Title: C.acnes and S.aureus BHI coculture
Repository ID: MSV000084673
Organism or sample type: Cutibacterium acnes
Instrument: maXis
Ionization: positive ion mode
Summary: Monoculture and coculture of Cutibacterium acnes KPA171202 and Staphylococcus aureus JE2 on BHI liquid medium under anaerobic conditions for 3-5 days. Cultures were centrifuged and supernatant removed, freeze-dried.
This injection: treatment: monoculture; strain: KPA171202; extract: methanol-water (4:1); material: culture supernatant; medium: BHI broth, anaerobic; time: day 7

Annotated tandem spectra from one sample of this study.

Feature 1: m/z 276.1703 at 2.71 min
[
97.029 : 21 (C5H5O2+)
102.057 : 9
103.057 : 7
110.070 : 7 (C5H8N3+)
112.076 : 17 (C6H10NO+)
113.032 : 9
113.078 : 7
116.069 : 7 (C5H10NO2+)
120.081 : 90 (C8H10N+)
121.084 : 26
130.049 : 15
130.063 : 11
136.075 : 17 (C8H10NO+)
147.090 : 10 (C9H11N2+)
154.044 : 8
155.087 : 6
156.982 : 10
164.071 : 9
166.043 : 7
171.080 : 11 (C12H11O+)
175.085 : 68 (C10H11N2O+)
175.118 : 8
176.087 : 9
185.104 : 7
186.127 : 39 (C13H16N+ (loss of C2H6N2O2))
188.966 : 6
203.080 : 17 (C11H11N2O2+ (loss of C4H11N))
204.084 : 11
214.123 : 10
215.138 : 11
231.148 : 67 (C14H19N2O+ (loss of CH3NO))
232.155 : 15 (C14H20N2O+•)
238.074 : 10
259.143 : 100 (C15H19N2O2+ (loss of NH3))
260.148 : 21
276.173 : 10 (precursor)
]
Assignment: The ion is C15H22N3O2+.
Candidates for C15H21N3O2 [M+H]+, with the chance of each: 0.17 3-(4-aminobutyl)-6-benzylpiperazine-2,5-dione, NCCCCC1NC(=O)C(Cc2ccccc2)NC1=O | 0.03 CC(C)(N)CC1NC(=O)C(Cc2ccccc2)NC1=O (in silico) | 0.80 not listed

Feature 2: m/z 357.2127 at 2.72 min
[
102.058 : 6
110.069 : 10
120.066 : 19 (C4H10NO3+)
120.078 : 24
121.081 : 6
129.101 : 17 (C6H13N2O+)
130.049 : 46 (C5H8NO3+)
131.051 : 5
138.129 : 6
140.070 : 10 (C7H10NO2+)
143.114 : 5
147.076 : 41 (C5H11N2O3+)
148.063 : 10
149.068 : 5
153.105 : 5
156.077 : 5 (C6H10N3O2+)
166.088 : 12
169.064 : 6 (C12H9O+)
183.149 : 9 (C10H19N2O+)
185.093 : 7
185.163 : 22
196.095 : 5
211.148 : 5
213.089 : 6
227.100 : 15
230.149 : 5 (C10H20N3O3+)
231.098 : 10
231.169 : 12 (C11H23N2O3+)
237.129 : 8
240.133 : 10 (C11H18N3O3+)
241.135 : 5
242.107 : 6
244.129 : 100 (C10H18N3O4+)
245.132 : 15
247.124 : 8
357.209 : 11 (precursor)
]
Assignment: Likely formula C16H28N4O5 ([M+H]+, ion C16H29N4O5+).
Candidates for C16H28N4O5 [M+H]+, with the chance of each: 0.21 Ile-Pro-Gln, CCC(C)C(N)C(=O)N1CCCC1C(=O)NC(CCC(N)=O)C(=O)O | 0.11 Leu-Pro-Gln, CC(C)CC(N)C(=O)N1CCCC1C(=O)NC(CCC(N)=O)C(=O)O | 0.68 not listed

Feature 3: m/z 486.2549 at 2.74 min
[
120.083 : 2
128.071 : 2
129.103 : 2
131.117 : 14 (C6H15N2O+)
141.104 : 2
148.058 : 6
169.096 : 2
169.129 : 2
171.076 : 1
173.090 : 2
181.094 : 4
185.090 : 2
187.105 : 2
189.088 : 2
197.095 : 2
197.126 : 2
203.104 : 2
205.101 : 2
207.115 : 1
208.097 : 8
209.093 : 3
214.155 : 4
225.123 : 8 (C11H17N2O3+)
225.163 : 2
226.121 : 3
227.101 : 3
241.082 : 2
242.148 : 5 (C11H20N3O3+)
245.113 : 100 (C10H17N2O5+)
246.115 : 11
253.081 : 2
253.157 : 2
255.095 : 1
355.157 : 4
356.153 : 1
424.223 : 1
]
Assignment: Likely formula C21H35N5O8 ([M+H]+, ion C21H36N5O8+).
Candidates for C21H35N5O8 [M+H]+, with the chance of each: 0.10 CC(C)CC(N)C(=O)NC(CCC(N)=O)C(=O)N1CCCC1C(=O)NC(CCC(=O)O)C(=O)O (in silico) | 0.07 CCC(C)C(N)C(=O)NC(CCC(N)=O)C(=O)N1CCCC1C(=O)NC(CCC(=O)O)C(=O)O (in silico) | 0.83 not listed

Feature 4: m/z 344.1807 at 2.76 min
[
102.054 : 3
110.071 : 24 (C5H8N3+)
118.086 : 6 (C5H12NO2+)
120.080 : 7 (C8H10N+)
129.102 : 9 (C6H13N2O+)
130.085 : 2
147.113 : 5 (C6H15N2O2+)
155.089 : 2
183.112 : 24 (C9H15N2O2+)
184.115 : 2
185.165 : 5 (C10H21N2O+)
195.075 : 3
196.058 : 3
199.107 : 100 (C9H15N2O3+)
200.111 : 10
201.126 : 2
211.109 : 5
213.087 : 2
217.133 : 9 (C13H17N2O+)
226.153 : 6 (C11H20N3O2+)
227.102 : 54 (C10H15N2O4+)
228.104 : 4
229.118 : 51 (C10H17N2O4+)
230.122 : 7
231.122 : 2
240.130 : 3
244.166 : 18
245.123 : 4
245.169 : 3
247.128 : 9 (C10H19N2O5+ (loss of C5H7NO))
248.152 : 4
266.161 : 4
323.173 : 3
341.179 : 5
342.186 : 2
344.181 : 21 (precursor)
]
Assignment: Likely formula C15H25N3O6 ([M+H]+, ion C15H26N3O6+).

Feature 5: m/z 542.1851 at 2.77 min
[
102.054 : 7 (C4H8NO2+)
110.071 : 10 (C5H8N3+)
120.080 : 8 (C8H10N+)
130.050 : 30 (C5H8NO3+)
141.102 : 72 (C7H13N2O+)
142.104 : 10
147.076 : 43 (C5H11N2O3+)
159.112 : 9 (C7H15N2O2+)
169.097 : 30 (C8H13N2O2+)
170.102 : 7
171.109 : 6
189.090 : 6
195.076 : 8
199.102 : 6 (C4H15N4O5+)
212.099 : 5
213.085 : 13 (C9H13N2O4+)
223.070 : 15 (C10H11N2O4+)
227.102 : 9 (C10H15N2O4+)
229.120 : 13
239.078 : 35 (C7H16N2O5P+)
240.096 : 30 (C10H14N3O4+)
241.083 : 51
242.085 : 11
252.135 : 32 (C10H23NO4P+)
253.117 : 5 (C12H17N2O4+)
258.108 : 99 (C10H16N3O5+)
259.111 : 13
267.076 : 13
270.145 : 11
276.120 : 14
280.126 : 18
298.139 : 100
299.147 : 13
316.153 : 5
444.208 : 19 (C18H30N5O8+ (loss of H3PO4))
445.208 : 9
]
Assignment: Likely formula C18H32N5O12P ([M+H]+, ion C18H33N5O12P+).

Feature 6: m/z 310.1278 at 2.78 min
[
102.056 : 9
103.053 : 12 (C8H7+)
105.069 : 9 (C8H9+)
110.070 : 38
120.081 : 100 (C8H10N+)
121.030 : 12
124.078 : 9
129.101 : 25
130.062 : 24
132.079 : 53
134.098 : 9
136.073 : 14
143.060 : 9
144.079 : 22 (C10H10N+)
151.040 : 13
158.095 : 9 (C11H12N+)
161.066 : 14
162.091 : 18 (C10H12NO+)
174.091 : 14 (C11H12NO+)
175.083 : 11
175.120 : 10
185.090 : 9
187.143 : 15
195.114 : 9
197.042 : 16
197.129 : 10
204.103 : 9
214.071 : 9
221.145 : 9
237.088 : 9
246.110 : 30 (C14H16NO3+ (loss of CH2O2 + H2O))
261.041 : 13
264.124 : 51
265.122 : 14
292.116 : 26 (C15H18NO5+ (loss of H2O))
293.122 : 9
]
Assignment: The ion is C15H20NO6+.

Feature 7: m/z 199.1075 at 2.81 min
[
96.069 : 5
107.061 : 4
108.068 : 37 (C6H8N2+•)
109.076 : 49 (C6H9N2+ (loss of C3H6O3))
110.078 : 10
111.055 : 11 (C5H7N2O+ (loss of C4H8O2))
114.970 : 4
118.062 : 7
120.067 : 14 (C7H8N2+•)
121.075 : 69 (C7H9N2+ (loss of C2H6O3))
122.082 : 13
125.070 : 39 (C6H9N2O+ (loss of C3H6O2))
126.074 : 4
128.949 : 7
132.064 : 8
133.076 : 71 (C8H9N2+ (loss of CH6O3))
134.062 : 5
134.082 : 15 (C8H10N2+•)
135.091 : 100 (C8H11N2+ (loss of CH2O2 + H2O))
136.094 : 6
137.071 : 23
138.076 : 7
145.074 : 25 (C9H9N2+ (loss of 3 H2O))
146.079 : 9
146.965 : 5
148.058 : 3
151.086 : 8 (C8H11N2O+ (loss of CH4O2))
153.955 : 6
155.045 : 5 (C6H7N2O3+ (loss of C3H8))
155.077 : 5
163.087 : 94 (C9H11N2O+ (loss of 2 H2O))
164.087 : 11
181.094 : 30
182.103 : 5
197.128 : 5
199.107 : 16 (precursor)
]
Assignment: Likely formula C9H14N2O3 ([M+H]+, ion C9H15N2O3+).
Candidates for C9H14N2O3 [M+H]+, with the chance of each: 0.19 2-Methyl-3-(2',3',4'-trihydroxybutyl)pyrazine, Cc1nccnc1CC(O)C(O)CO | 0.17 4-(6-methylpyrazin-2-yl)butane-1,2,3-triol, Cc1cncc(CC(O)C(O)CO)n1 | 0.64 not listed

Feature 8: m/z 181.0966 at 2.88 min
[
96.083 : 2
97.040 : 2 (C4H5N2O+ (loss of C5H8O))
98.061 : 6
108.070 : 2
109.077 : 2
110.071 : 5
111.074 : 2
115.050 : 4 (C4H7N2O2+ (loss of C5H6))
118.070 : 2
121.076 : 5 (C7H9N2+ (loss of C2H4O2))
121.917 : 2
125.070 : 42 (C6H9N2O+ (loss of C3H4O))
126.078 : 3
130.065 : 6
132.070 : 2
134.097 : 2
135.093 : 2
136.951 : 3
137.069 : 2
137.109 : 3
139.073 : 2
139.088 : 2
144.079 : 2
147.042 : 2
153.068 : 2
153.101 : 17 (C8H13N2O+ (loss of CO))
155.954 : 2
163.091 : 3
175.060 : 2
179.081 : 3
181.097 : 100 (precursor)
]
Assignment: The ion is C9H13N2O2+.

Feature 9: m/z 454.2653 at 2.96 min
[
111.092 : 2
120.084 : 1
129.101 : 20 (C6H13N2O+)
130.104 : 2
136.076 : 2
169.134 : 2
170.138 : 1
181.095 : 2
181.131 : 1
183.110 : 1
195.111 : 1
198.088 : 1
203.079 : 2
204.081 : 1
211.145 : 1
213.089 : 1
215.139 : 100 (C10H19N2O3+)
216.142 : 10
217.141 : 2
222.122 : 4 (C11H16N3O2+)
223.110 : 2
240.133 : 13 (C11H18N3O3+)
249.107 : 1
254.148 : 5 (C12H20N3O3+)
255.153 : 2
267.079 : 4
309.190 : 1
319.177 : 1
337.187 : 6
355.194 : 1
408.259 : 1
454.267 : 7 (precursor)
]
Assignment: Likely formula C21H35N5O6 ([M+H]+, ion C21H36N5O6+).
Candidates for C21H35N5O6 [M+H]+, with the chance of each: 0.22 CC(C)C(NC(=O)C1CCCN1C(=O)C(CCCCN)NC(=O)C1CCC(=O)N1)C(=O)O (in silico) | 0.78 not listed

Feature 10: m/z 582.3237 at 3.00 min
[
129.065 : 5 (C5H9N2O2+)
129.102 : 100 (C6H13N2O+)
130.104 : 6
169.134 : 3
181.133 : 2
195.075 : 3
195.115 : 3
212.103 : 5 (C9H14N3O3+)
215.139 : 74 (C10H19N2O3+)
216.142 : 8
222.123 : 2
225.122 : 2
226.157 : 2
239.150 : 3
240.098 : 7 (C11H10N7+)
240.134 : 33 (C11H18N3O3+)
241.136 : 4
250.119 : 1
254.149 : 3
325.223 : 2
333.156 : 2
343.234 : 11
344.237 : 2
350.181 : 2
351.167 : 11 (C18H25NO6+•)
352.168 : 2
368.191 : 8 (C16H26N5O5+)
369.191 : 2
382.206 : 1
465.245 : 9
466.248 : 2
483.257 : 2
536.318 : 2
564.317 : 2
565.300 : 3
582.324 : 48 (precursor)
]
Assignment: Likely formula C26H43N7O8 ([M+H]+, ion C26H44N7O8+).
Candidates for C26H43N7O8 [M+H]+, with the chance of each: 0.17 CC(C)C(NC(=O)C1CCCN1C(=O)C(CCCCN)NC(=O)C(CCC(N)=O)NC(=O)C1CCC(=O)N1)C(=O)O (in silico) | 0.83 not listed

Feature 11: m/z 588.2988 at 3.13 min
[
115.050 : 3
155.118 : 4
157.060 : 4
173.127 : 6 (C8H17N2O2+)
174.085 : 4
185.056 : 7 (C8H5N6+)
187.107 : 60 (C8H15N2O3+)
188.110 : 6
198.086 : 7 (C8H12N3O3+)
199.091 : 2
202.082 : 64
203.084 : 6
216.097 : 3
240.100 : 3
242.079 : 3
257.124 : 11 (C10H17N4O4+)
258.119 : 3
259.104 : 9
267.110 : 4
268.092 : 15
269.096 : 3
275.134 : 8 (C10H19N4O5+)
285.119 : 100
286.121 : 15
303.129 : 52 (C11H19N4O6+)
304.131 : 8
312.162 : 2
339.168 : 4
356.191 : 9
357.180 : 4
366.178 : 3
374.199 : 3
384.188 : 23 (C18H28N2O7+•)
385.188 : 4
402.201 : 4
403.200 : 3
]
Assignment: Likely formula C24H41N7O10 ([M+H]+, ion C24H42N7O10+). Class: Carboxylic acids and derivatives.

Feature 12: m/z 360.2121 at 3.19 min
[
110.070 : 23 (C5H8N3+)
116.064 : 7
120.085 : 7
129.101 : 22 (C6H13N2O+)
130.053 : 14 (C8H6N2+•)
131.119 : 8
133.057 : 8
140.075 : 9
143.115 : 10
148.060 : 37 (C5H10NO4+)
166.080 : 8
169.084 : 7 (C9H13O3+)
175.114 : 11
183.118 : 8
185.056 : 8 (C7H9N2O4+)
185.090 : 14 (C8H13N2O3+)
185.163 : 100 (C10H21N2O+)
186.165 : 10
187.104 : 11
189.125 : 8
192.076 : 7 (C9H10N3O2+)
195.073 : 12
197.105 : 9
208.099 : 11
209.100 : 7 (C8H17O6+)
211.117 : 7 (C8H19O6+)
213.158 : 19 (C11H21N2O2+)
226.113 : 7
227.106 : 12 (C15H15O2+)
238.120 : 7
243.138 : 8
247.126 : 17
255.107 : 9
261.148 : 31
266.122 : 9
272.133 : 23
]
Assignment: The ion is C16H30N3O6+.

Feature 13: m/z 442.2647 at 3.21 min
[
110.072 : 2
120.079 : 2
129.102 : 4
130.051 : 2
133.060 : 9 (C4H9N2O3+)
140.079 : 1
148.062 : 1
155.081 : 2
169.135 : 2
183.074 : 2
185.092 : 2
185.165 : 14
186.166 : 3
195.075 : 1
197.126 : 2
199.073 : 2
211.145 : 1
212.103 : 2
213.086 : 33 (C9H13N2O4+)
213.159 : 2
214.090 : 5
217.127 : 1
227.114 : 2
230.113 : 100 (C9H16N3O4+)
231.119 : 9
240.133 : 2
244.130 : 2
244.165 : 1
245.112 : 1
280.120 : 5
281.074 : 2
329.184 : 2
357.138 : 3
359.138 : 1
405.161 : 2
406.167 : 1
]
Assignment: Likely formula C20H35N5O6 ([M+H]+, ion C20H36N5O6+).
Candidates for C20H35N5O6 [M+H]+, with the chance of each: 0.10 CCC(C)C(N)C(=O)NC(C(=O)N1CCCC1C(=O)NC(CC(N)=O)C(=O)O)C(C)C (in silico) | 0.07 CC(C)CC(N)C(=O)NC(C(=O)N1CCCC1C(=O)NC(CC(N)=O)C(=O)O)C(C)C (in silico) | 0.83 not listed

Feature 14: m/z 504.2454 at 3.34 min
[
110.071 : 3
116.072 : 2
129.101 : 6 (C6H13N2O+)
130.049 : 7 (C5H8NO3+)
136.075 : 7 (C8H10NO+)
147.075 : 29 (C5H11N2O3+)
148.079 : 2
167.080 : 3
175.116 : 2
181.091 : 2
187.074 : 4
197.128 : 2
197.168 : 2
199.105 : 6
201.123 : 4 (C9H17N2O3+)
203.099 : 2
205.080 : 2
213.085 : 2
215.138 : 3
221.103 : 2
226.121 : 2
227.103 : 14 (C10H15N2O4+)
228.103 : 3
229.153 : 2
233.129 : 28
234.132 : 4
235.123 : 2
240.136 : 2
244.129 : 100 (C10H18N3O4+)
245.132 : 13
247.128 : 2
261.123 : 7 (C14H17N2O3+)
262.128 : 3
302.135 : 7
303.130 : 2
407.189 : 4 (C19H27N4O6+ (loss of C5H7NO))
]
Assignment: Likely formula C24H33N5O7 ([M+H]+, ion C24H34N5O7+).
Candidates for C24H33N5O7 [M+H]+, with the chance of each: 0.23 NC(=O)CCC(NC(=O)C1CCCN1C(=O)C(Cc1ccc(O)cc1)NC(=O)C1CCCN1)C(=O)O (in silico) | 0.77 not listed

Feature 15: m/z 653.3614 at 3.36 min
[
129.064 : 6
129.101 : 100 (C6H13N2O+)
130.103 : 6
169.133 : 39 (C9H17N2O+)
183.148 : 4
189.123 : 14 (C8H17N2O3+)
197.127 : 50 (C10H17N2O2+)
198.131 : 8
212.103 : 11 (C11H16O4+•)
225.123 : 5 (C11H17N2O3+)
226.154 : 5 (C11H20N3O2+)
239.150 : 5 (C11H19N4O2+)
240.099 : 11
240.132 : 34 (C11H18N3O3+)
241.137 : 4
254.150 : 5
268.169 : 4 (C18H22NO+)
286.176 : 90 (C14H20N7+)
287.178 : 15
325.224 : 11
351.163 : 14
352.169 : 6
368.192 : 13 (C16H26N5O5+)
369.200 : 4
396.259 : 5
414.269 : 17
415.273 : 5
465.246 : 24
466.246 : 9
467.258 : 6 (C21H35N6O6+)
536.317 : 17 (C25H42N7O6+)
537.321 : 4
564.316 : 30 (C29H40N8O4+•)
565.318 : 8
650.317 : 6
653.359 : 95 (precursor)
]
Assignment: Likely formula C29H48N8O9 ([M+H]+, ion C29H49N8O9+). Class: Polypeptides.
Candidates for C29H48N8O9 [M+H]+, with the chance of each: 0.14 CC(NC(=O)C(NC(=O)C1CCCN1C(=O)C(CCCCN)NC(=O)C(CCC(N)=O)NC(=O)C1CCC(=O)N1)C(C)C)C(=O)O (in silico) | 0.86 not listed

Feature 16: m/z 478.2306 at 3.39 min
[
101.070 : 3
110.068 : 3
120.080 : 78 (C8H10N+)
121.084 : 7
129.102 : 10 (C6H13N2O+)
136.074 : 2
141.065 : 3
141.104 : 2
155.081 : 2
157.094 : 2
165.102 : 51 (C9H13N2O+)
166.105 : 5
181.096 : 6 (C9H13N2O2+)
183.117 : 2
186.091 : 6 (C12H12NO+)
186.121 : 2
189.085 : 2
197.164 : 2
203.102 : 100 (C8H15N2O4+)
204.106 : 11
209.091 : 7 (C10H13N2O3+)
210.093 : 2
212.100 : 2
214.084 : 4
229.116 : 3
231.103 : 2
231.121 : 2
242.080 : 18 (C14H12NO3+)
243.085 : 3
244.165 : 2
245.113 : 2
248.138 : 3
259.107 : 11 (C14H15N2O3+)
276.134 : 12 (C16H20O4+•)
296.125 : 2
313.153 : 4 (C18H21N2O3+)
]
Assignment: Likely formula C22H31N5O7 ([M+H]+, ion C22H32N5O7+).
Candidates for C22H31N5O7 [M+H]+, with the chance of each: 0.22 NC(=O)CCC(NC(=O)C(N)Cc1ccccc1)C(=O)N1CCCC1C(=O)NC(CO)C(=O)O (in silico) | 0.78 not listed

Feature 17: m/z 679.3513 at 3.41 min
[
110.070 : 36 (C5H8N3+)
111.071 : 3
138.053 : 4
147.075 : 7
155.092 : 34 (C6H11N4O+)
186.085 : 6
221.103 : 4 (C10H13N4O2+)
227.100 : 4
238.131 : 5
244.129 : 67
245.132 : 6
248.117 : 9 (C16H14N3+)
249.097 : 20
266.124 : 90 (C11H16N5O3+)
267.130 : 11
271.173 : 6
286.140 : 3
288.109 : 6
299.172 : 17 (C14H19N8+)
300.174 : 4
305.135 : 18
306.127 : 4
323.146 : 46
324.153 : 5
357.210 : 4
373.200 : 6
401.191 : 3
408.234 : 46 (C18H30N7O4+)
409.240 : 9
418.213 : 4
436.230 : 100
437.234 : 19
438.240 : 3
542.287 : 3
663.336 : 3
679.351 : 61 (precursor)
]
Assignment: Likely formula C29H46N10O9 ([M+H]+, ion C29H47N10O9+).
Candidates for C29H46N10O9 [M+H]+, with the chance of each: 0.46 CC(C)CC(NC(=O)CNC(=O)C(CCC(N)=O)NC(=O)C(N)Cc1cnc[nH]1)C(=O)N1CCCC1C(=O)NC(CCC(N)=O)C(=O)O | 0.05 CCC(C)C(NC(=O)CNC(=O)C(CCC(N)=O)NC(=O)C(N)Cc1cnc[nH]1)C(=O)N1CCCC1C(=O)NC(CCC(N)=O)C(=O)O (in silico) | 0.49 not listed

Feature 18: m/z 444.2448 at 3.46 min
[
115.086 : 1
128.106 : 1
129.101 : 1
130.049 : 10 (C5H8NO3+)
147.076 : 42 (C5H11N2O3+)
148.078 : 3
173.128 : 23 (C8H17N2O2+)
174.131 : 2
198.123 : 1
201.123 : 2
226.118 : 1
227.102 : 12 (C10H15N2O4+)
228.105 : 1
230.113 : 2
244.129 : 100 (C10H18N3O4+)
245.131 : 12
246.133 : 1
]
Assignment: Likely formula C19H33N5O7 ([M+H]+, ion C19H34N5O7+).
Candidates for C19H33N5O7 [M+H]+, with the chance of each: 0.13 CCC(C)C(NC(=O)C(N)CO)C(=O)N1CCCC1C(=O)NC(CCC(N)=O)C(=O)O (in silico) | 0.06 CC(C)CC(NC(=O)C(N)CO)C(=O)N1CCCC1C(=O)NC(CCC(N)=O)C(=O)O (in silico) | 0.81 not listed
